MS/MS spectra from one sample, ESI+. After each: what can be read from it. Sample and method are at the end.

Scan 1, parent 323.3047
323.3047 999 precursor
123.1162 95 C9H15+
109.1012 89 C8H13+
95.0853 79 C7H11+
98.9842 56
179.9182 46
299.9432 40
109.8506 39
Call: Composition C20H39N2O+; not identified further. Retention time: 20.5 min.

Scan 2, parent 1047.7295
184.0729 999 C5H15NO4P+
104.1068 771 C5H14NO+
524.3691 739
506.3593 140 C26H53NO6P+
Call: Composition C52H109N2O14P2+; not identified further. Retention time: 23.1 min.

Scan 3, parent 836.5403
184.0730 999
651.5336 721
341.3045 425 C21H41O3+
749.4993 197
207.9974 192
131.0855 191 C10H11+
95.0855 174 C7H11+
105.0695 110 C8H9+
133.1011 108 C10H13+
93.0696 102 C7H9+
311.2410 96
91.0542 92 C7H7+
367.2619 90
201.1626 76 C15H21+
653.4391 76
107.0859 73 C8H11+
562.5893 67
185.1311 64 C14H17+
119.0851 63 C9H11+
260.2536 60
525.1599 60
343.9498 60
606.5649 58
712.4679 56
344.0032 56
339.0114 55
577.1448 55
255.1262 54
Call: PS 40:6, C46H78NO10P, [M+H]+; phosphatidylserine by its class-specific fragments. Sum composition; the individual chains are not resolved. Retention time: 22.7 min.

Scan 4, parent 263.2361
263.2364 999 precursor
245.2257 202 C18H29+
95.0854 122 C7H11+
109.1010 122 C8H13+
123.1165 87 C9H15+
137.1321 45 C10H17+
121.1009 41 C9H13+
135.1165 38 C10H15+
149.1321 36 C11H17+
165.1634 36 C12H21+
163.1477 35 C12H19+
161.1320 35 C12H17+
147.1165 33 C11H15+
133.1009 32 C10H13+
151.1478 31 C11H19+
175.1477 31 C13H19+
107.0853 23 C8H11+
189.1633 20 C14H21+
119.0852 17 C9H11+
93.0697 16 C7H9+
113.0958 15 C7H13O+
99.0802 13 C6H11O+
97.1011 12 C7H13+
105.0697 12 C8H9+
177.1633 12 C13H21+
111.0804 10 C7H11O+
179.1794 10 C13H23+
181.1581 9 C12H21O+
Call: Composition C18H31O+; not identified further. Retention time: 22.0 min.

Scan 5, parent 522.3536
184.0729 999 C5H15NO4P+
104.1069 447 C5H14NO+
522.3543 138 precursor
159.0649 110 C7H11O4+
504.3436 69 C26H51NO6P+
364.2599 41 C18H39NO4P+
Call: [M+H]+ of LPC 18:1, C26H52NO7P (rule-based lipid annotation). Double-bond position and branching are not determined. Retention time: 19.9 min.

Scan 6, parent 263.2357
263.2365 999 precursor
245.2259 276 C18H29+
95.0855 142 C7H11+
109.1010 139 C8H13+
123.1166 104 C9H15+
121.1010 54 C9H13+
137.1322 54 C10H17+
149.1322 50 C11H17+
135.1166 49 C10H15+
161.1321 49 C12H17+
133.1010 48 C10H13+
147.1166 47 C11H15+
163.1478 47 C12H19+
151.1479 42 C11H19+
175.1478 41 C13H19+
165.1634 36 C12H21+
189.1632 28 C14H21+
107.0854 26 C8H11+
119.0853 25 C9H11+
93.0698 23 C7H9+
99.0803 17 C6H11O+
177.1634 17 C13H21+
113.0959 15 C7H13O+
105.0699 15 C8H9+
97.1010 15 C7H13+
179.1791 14 C13H23+
111.0804 13 C7H11O+
137.0959 12 C9H13O+
Call: Composition C18H31O+; not identified further. Retention time: 23.7 min.

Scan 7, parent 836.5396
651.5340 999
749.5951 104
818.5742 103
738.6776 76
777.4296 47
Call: PS 40:6, C46H78NO10P, [M+H]+; phosphatidylserine by its class-specific fragments. Retention time: 21.6 min.

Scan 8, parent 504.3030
461.2625 999 C21H43NaO7P+
443.2525 145 C21H41NaO6P+
341.3041 111 C21H41O3+
504.3049 57 precursor
Call: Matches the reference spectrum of LPE 18:0: C23H48NO7P, ion [M+Na]+. Retention time: 23.6 min.

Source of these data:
Organism: Mus musculus
Acquired on: LTQ Orbitrap Velos
Sample: extract: MPLEx chloroform/methanol, lipid phase; material: brain cortex; treatment: wild-type West Nile virus; strain: C57BL/6J; method: LC-MS/MS lipidomics, positive mode, C18 150 mm; time: 2 days
Study: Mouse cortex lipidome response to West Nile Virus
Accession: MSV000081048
